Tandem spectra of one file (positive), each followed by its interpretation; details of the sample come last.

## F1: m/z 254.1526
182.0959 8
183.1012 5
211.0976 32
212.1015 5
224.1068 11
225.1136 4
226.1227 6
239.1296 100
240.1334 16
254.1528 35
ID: Likely formula C17H19NO ([M+H]+, ion C17H20NO+). Estimated probability 0.72. RT 266 s.
Peaks: m/z 254.1528 C17H20NO+ (precursor); m/z 226.1227 C15H16NO+ (C2H4 lost); m/z 224.1068 C15H14NO+ (C2H6 lost); m/z 182.0959 C13H12N+ (C4H8O lost)

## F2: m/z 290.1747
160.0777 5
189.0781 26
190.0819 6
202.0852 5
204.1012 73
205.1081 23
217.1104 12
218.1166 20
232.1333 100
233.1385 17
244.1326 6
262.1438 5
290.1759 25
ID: Composition C17H24NO3+; not identified further. Estimated probability 0.99. RT 272 s.
Peaks: m/z 290.1759 C17H24NO3+ (precursor); m/z 262.1438 C15H20NO3+ (C2H4 lost); m/z 244.1326 C15H18NO2+ (C2H6O lost); m/z 232.1333 C14H18NO2+ (C3H6O lost); m/z 218.1166 C13H16NO2+ (C4H8O lost); m/z 204.1012 C12H14NO2+ (C5H10O lost); m/z 202.0852 C12H12NO2+ (C5H12O lost)

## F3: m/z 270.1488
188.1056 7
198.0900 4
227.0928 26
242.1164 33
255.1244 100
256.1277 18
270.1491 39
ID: Likely formula C17H19NO2 ([M+H]+, ion C17H20NO2+). Estimated probability 0.84. RT 278 s.
Peaks: m/z 270.1491 C17H20NO2+ (precursor); m/z 242.1164 C15H16NO2+ (C2H4 lost); m/z 198.0900 C13H12NO+ (C4H8O lost); m/z 188.1056 C12H14NO+ (C5H6O lost)

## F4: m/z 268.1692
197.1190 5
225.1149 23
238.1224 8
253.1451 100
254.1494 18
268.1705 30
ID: Composition C18H22NO+; not identified further. Estimated probability 0.99. RT 285 s.
Peaks: m/z 268.1705 C18H22NO+ (precursor); m/z 238.1224 C16H16NO+ (C2H6 lost)

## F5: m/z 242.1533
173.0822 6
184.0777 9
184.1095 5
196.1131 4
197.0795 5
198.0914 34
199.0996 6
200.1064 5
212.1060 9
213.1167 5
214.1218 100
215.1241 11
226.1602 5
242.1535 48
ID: Composition C16H20NO+; not identified further. Estimated probability 1.00. RT 288 s.
Peaks: m/z 242.1535 C16H20NO+ (precursor); m/z 214.1218 C14H16NO+ (C2H4 lost); m/z 212.1060 C14H14NO+ (C2H6 lost); m/z 200.1064 C13H14NO+ (C3H6 lost); m/z 198.0914 C13H12NO+ (C3H8 lost)

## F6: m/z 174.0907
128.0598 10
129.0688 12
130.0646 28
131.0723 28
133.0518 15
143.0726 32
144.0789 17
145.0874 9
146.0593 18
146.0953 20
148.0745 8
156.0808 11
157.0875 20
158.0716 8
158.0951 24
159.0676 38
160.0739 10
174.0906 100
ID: Composition C11H12NO+; not identified further. Estimated probability 0.99. RT 289 s.
Peaks: m/z 174.0906 C11H12NO+ (precursor); m/z 156.0808 C11H10N+ (H2O lost); m/z 148.0745 C9H10NO+ (C2H2 lost); m/z 146.0953 C10H12N+ (CO lost); m/z 146.0593 C9H8NO+ (C2H4 lost); m/z 144.0789 C10H10N+ (CH2O lost); m/z 130.0646 C9H8N+ (C2H4O lost); m/z 129.0688 C10H9+ (CH3NO lost)

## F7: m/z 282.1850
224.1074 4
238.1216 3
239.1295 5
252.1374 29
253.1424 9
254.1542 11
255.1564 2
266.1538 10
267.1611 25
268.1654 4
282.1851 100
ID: Composition C19H24NO+; not identified further. Estimated probability 1.00. RT 289 s.
Peaks: m/z 282.1851 C19H24NO+ (precursor); m/z 266.1538 C18H20NO+ (CH4 lost); m/z 254.1542 C17H20NO+ (C2H4 lost); m/z 252.1374 C17H18NO+ (C2H6 lost); m/z 238.1216 C16H16NO+ (C3H8 lost); m/z 224.1074 C15H14NO+ (C4H10 lost)

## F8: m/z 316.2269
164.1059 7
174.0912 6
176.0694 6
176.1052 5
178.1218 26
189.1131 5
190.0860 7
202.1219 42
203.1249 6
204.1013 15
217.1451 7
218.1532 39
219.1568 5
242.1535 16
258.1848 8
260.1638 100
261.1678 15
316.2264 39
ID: Likely formula C20H29NO2 ([M+H]+, ion C20H30NO2+). Estimated probability 0.88. RT 290 s.
Peaks: m/z 316.2264 C20H30NO2+ (precursor); m/z 260.1638 C16H22NO2+ (C4H8 lost); m/z 258.1848 C17H24NO+ (C3H6O lost); m/z 242.1535 C16H20NO+ (C4H10O lost); m/z 218.1532 C14H20NO+ (C6H10O lost); m/z 204.1013 C12H14NO2+ (C8H16 lost); m/z 190.0860 C11H12NO2+ (C9H18 lost); m/z 178.1218 C11H16NO+ (C9H14O lost); m/z 176.1052 C11H14NO+ (C9H16O lost); m/z 176.0694 C10H10NO2+ (C10H20 lost); m/z 174.0912 C11H12NO+ (C9H18O lost); m/z 164.1059 C10H14NO+ (C10H16O lost)

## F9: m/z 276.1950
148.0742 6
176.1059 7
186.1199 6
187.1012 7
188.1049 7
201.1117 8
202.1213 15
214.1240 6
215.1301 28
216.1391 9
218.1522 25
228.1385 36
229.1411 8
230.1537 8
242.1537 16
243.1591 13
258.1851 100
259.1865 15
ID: Likely formula C17H25NO2 ([M+H]+, ion C17H26NO2+). Estimated probability 0.87. RT 295 s.
Peaks: m/z 258.1851 C17H24NO+ (H2O lost); m/z 242.1537 C16H20NO+ (CH6O lost); m/z 230.1537 C15H20NO+ (C2H6O lost); m/z 228.1385 C15H18NO+ (C2H8O lost); m/z 218.1522 C14H20NO+ (C3H6O lost); m/z 216.1391 C14H18NO+ (C3H8O lost); m/z 188.1049 C12H14NO+ (C5H12O lost); m/z 176.1059 C11H14NO+ (C6H12O lost); m/z 148.0742 C9H10NO+ (C8H16O lost)

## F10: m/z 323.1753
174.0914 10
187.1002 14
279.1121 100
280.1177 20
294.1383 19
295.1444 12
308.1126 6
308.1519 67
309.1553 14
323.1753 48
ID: Composition C20H23N2O2+; not identified further. Estimated probability 0.99. RT 296 s.
Peaks: m/z 323.1753 C20H23N2O2+ (precursor); m/z 295.1444 C18H19N2O2+ (C2H4 lost); m/z 279.1121 C17H15N2O2+ (C3H8 lost); m/z 174.0914 C11H12NO+ (C9H11NO lost)
Candidates for C20H22N2O2 [M+H]+, with the chance of each: 7-(diethylamino)-3-[4-(methylamino)phenyl]chromen-2-one, CCN(CC)c1ccc2cc(-c3ccc(NC)cc3)c(=O)oc2c1 (0.07); 3-(4-aminophenyl)-7-(diethylamino)-4-methylchromen-2-one, CCN(CC)c1ccc2c(C)c(-c3ccc(N)cc3)c(=O)oc2c1 (0.06); other (0.87)

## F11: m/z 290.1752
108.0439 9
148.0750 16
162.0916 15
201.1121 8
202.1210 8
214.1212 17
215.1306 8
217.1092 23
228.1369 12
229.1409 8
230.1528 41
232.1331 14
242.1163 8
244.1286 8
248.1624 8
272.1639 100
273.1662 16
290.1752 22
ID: Composition C17H24NO3+; not identified further. Estimated probability 0.99. RT 320 s.
Peaks: m/z 290.1752 C17H24NO3+ (precursor); m/z 272.1639 C17H22NO2+ (H2O lost); m/z 248.1624 C15H22NO2+ (C2H2O lost); m/z 242.1163 C15H16NO2+ (C2H8O lost); m/z 232.1331 C14H18NO2+ (C3H6O lost); m/z 230.1528 C15H20NO+ (C2H4O2 lost); m/z 228.1369 C15H18NO+ (C2H6O2 lost); m/z 214.1212 C14H16NO+ (C3H8O2 lost); m/z 162.0916 C10H12NO+ (C7H12O2 lost); m/z 148.0750 C9H10NO+ (C8H14O2 lost); m/z 108.0439 C6H6NO+ (C11H18O2 lost)

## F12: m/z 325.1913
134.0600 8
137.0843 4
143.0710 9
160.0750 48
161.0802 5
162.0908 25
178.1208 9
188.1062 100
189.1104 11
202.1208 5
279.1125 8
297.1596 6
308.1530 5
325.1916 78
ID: Composition C20H25N2O2+; not identified further. Estimated probability 1.00. RT 321 s.
Peaks: m/z 325.1916 C20H25N2O2+ (precursor); m/z 297.1596 C18H21N2O2+ (C2H4 lost); m/z 188.1062 C12H14NO+ (C8H11NO lost); m/z 178.1208 C11H16NO+ (C9H9NO lost); m/z 162.0908 C10H12NO+ (C10H13NO lost); m/z 160.0750 C10H10NO+ (C10H15NO lost); m/z 134.0600 C8H8NO+ (C12H17NO lost)

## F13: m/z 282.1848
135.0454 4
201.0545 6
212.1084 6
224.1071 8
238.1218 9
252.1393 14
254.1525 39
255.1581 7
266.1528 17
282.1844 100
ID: Composition C19H24NO+; not identified further. Estimated probability 1.00. RT 323 s.
Peaks: m/z 282.1844 C19H24NO+ (precursor); m/z 266.1528 C18H20NO+ (CH4 lost); m/z 254.1525 C17H20NO+ (C2H4 lost); m/z 252.1393 C17H18NO+ (C2H6 lost); m/z 238.1218 C16H16NO+ (C3H8 lost); m/z 224.1071 C15H14NO+ (C4H10 lost)

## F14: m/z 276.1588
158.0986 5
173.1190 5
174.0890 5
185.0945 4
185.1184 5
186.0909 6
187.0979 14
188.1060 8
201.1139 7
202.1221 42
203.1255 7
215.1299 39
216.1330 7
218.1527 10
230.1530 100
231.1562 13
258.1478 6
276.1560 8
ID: Likely formula C16H21NO3 ([M+H]+, ion C16H22NO3+). Estimated probability 0.93. RT 327 s.
Peaks: m/z 276.1560 C16H22NO3+ (precursor); m/z 258.1478 C16H20NO2+ (H2O lost); m/z 230.1530 C15H20NO+ (CH2O2 lost); m/z 218.1527 C14H20NO+ (C2H2O2 lost); m/z 188.1060 C12H14NO+ (C4H8O2 lost); m/z 186.0909 C12H12NO+ (C4H10O2 lost); m/z 185.0945 C13H13O+ (C3H9NO2 lost); m/z 174.0890 C11H12NO+ (C5H10O2 lost)

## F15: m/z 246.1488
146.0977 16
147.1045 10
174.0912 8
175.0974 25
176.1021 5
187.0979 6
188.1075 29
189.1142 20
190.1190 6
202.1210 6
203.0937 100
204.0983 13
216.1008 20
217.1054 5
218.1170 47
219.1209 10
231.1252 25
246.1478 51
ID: Composition C15H20NO2+; not identified further. Estimated probability 0.99. RT 328 s.
Peaks: m/z 246.1478 C15H20NO2+ (precursor); m/z 218.1170 C13H16NO2+ (C2H4 lost); m/z 216.1008 C13H14NO2+ (C2H6 lost); m/z 188.1075 C12H14NO+ (C3H6O lost); m/z 174.0912 C11H12NO+ (C4H8O lost)

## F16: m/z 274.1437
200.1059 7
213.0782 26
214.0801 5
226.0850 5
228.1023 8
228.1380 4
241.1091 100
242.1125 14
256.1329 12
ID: Likely formula C16H19NO3 ([M+H]+, ion C16H20NO3+). Estimated probability 0.94. RT 337 s.
Peaks: m/z 256.1329 C16H18NO2+ (H2O lost); m/z 228.1380 C15H18NO+ (CH2O2 lost); m/z 228.1023 C14H14NO2+ (C2H6O lost); m/z 226.0850 C14H12NO2+ (C2H8O lost); m/z 200.1059 C13H14NO+ (C3H6O2 lost)

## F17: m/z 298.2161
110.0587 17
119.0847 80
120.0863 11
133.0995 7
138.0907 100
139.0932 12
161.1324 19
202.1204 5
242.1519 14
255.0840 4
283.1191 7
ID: Tentative composition C20H28NO+. Estimated probability 0.85. RT 340 s.
Peaks: m/z 242.1519 C16H20NO+ (C4H8 lost); m/z 161.1324 C12H17+ (C8H11NO lost); m/z 138.0907 C8H12NO+ (C12H16 lost); m/z 133.0995 C10H13+ (C10H15NO lost); m/z 119.0847 C9H11+ (C11H17NO lost); m/z 110.0587 C6H8NO+ (C14H20 lost)
Candidates for C20H27NO [M+H]+, with the chance of each: 2,3-dimethyl-4-[1-[4-(2-methylpropyl)phenyl]ethoxy]aniline, Cc1c(N)ccc(OC(C)c2ccc(CC(C)C)cc2)c1C (0.13); 2,6-dimethyl-4-[1-[4-(2-methylpropyl)phenyl]ethoxy]aniline, Cc1cc(OC(C)c2ccc(CC(C)C)cc2)cc(C)c1N (0.07); 3,5-dimethyl-4-[1-[4-(2-methylpropyl)phenyl]ethoxy]aniline, Cc1cc(N)cc(C)c1OC(C)c1ccc(CC(C)C)cc1 (0.06); other (0.74)

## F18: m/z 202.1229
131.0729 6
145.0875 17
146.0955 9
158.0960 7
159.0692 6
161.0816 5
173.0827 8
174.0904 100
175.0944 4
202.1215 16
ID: Composition C13H16NO+; not identified further. Class: Quinolines and derivatives. Estimated probability 1.00. RT 341 s.
Peaks: m/z 174.0904 C11H12NO+ (C2H4 lost); m/z 158.0960 C11H12N+ (C2H4O lost); m/z 146.0955 C10H12N+ (C3H4O lost)

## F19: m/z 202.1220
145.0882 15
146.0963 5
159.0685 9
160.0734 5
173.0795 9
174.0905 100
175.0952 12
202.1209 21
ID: Composition C13H16NO+; not identified further. Estimated probability 1.00. RT 342 s.
Peaks: m/z 174.0905 C11H12NO+ (C2H4 lost); m/z 146.0963 C10H12N+ (C3H4O lost)

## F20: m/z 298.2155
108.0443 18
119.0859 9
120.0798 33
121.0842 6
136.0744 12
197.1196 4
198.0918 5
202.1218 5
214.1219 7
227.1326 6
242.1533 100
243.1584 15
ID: Likely formula C20H27NO ([M+H]+, ion C20H28NO+). Estimated probability 0.87. RT 344 s.
Peaks: m/z 242.1533 C16H20NO+ (C4H8 lost); m/z 214.1219 C14H16NO+ (C6H12 lost); m/z 198.0918 C13H12NO+ (C7H16 lost); m/z 136.0744 C8H10NO+ (C12H18 lost); m/z 120.0798 C8H10N+ (C12H18O lost); m/z 119.0859 C9H11+ (C11H17NO lost); m/z 108.0443 C6H6NO+ (C14H22 lost)

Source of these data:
Source given for the study: food metagenome
Mass spectrometer: maXis
Sample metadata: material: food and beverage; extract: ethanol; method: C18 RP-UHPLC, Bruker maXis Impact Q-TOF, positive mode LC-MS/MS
Title: Global Foodomics dataset 3500
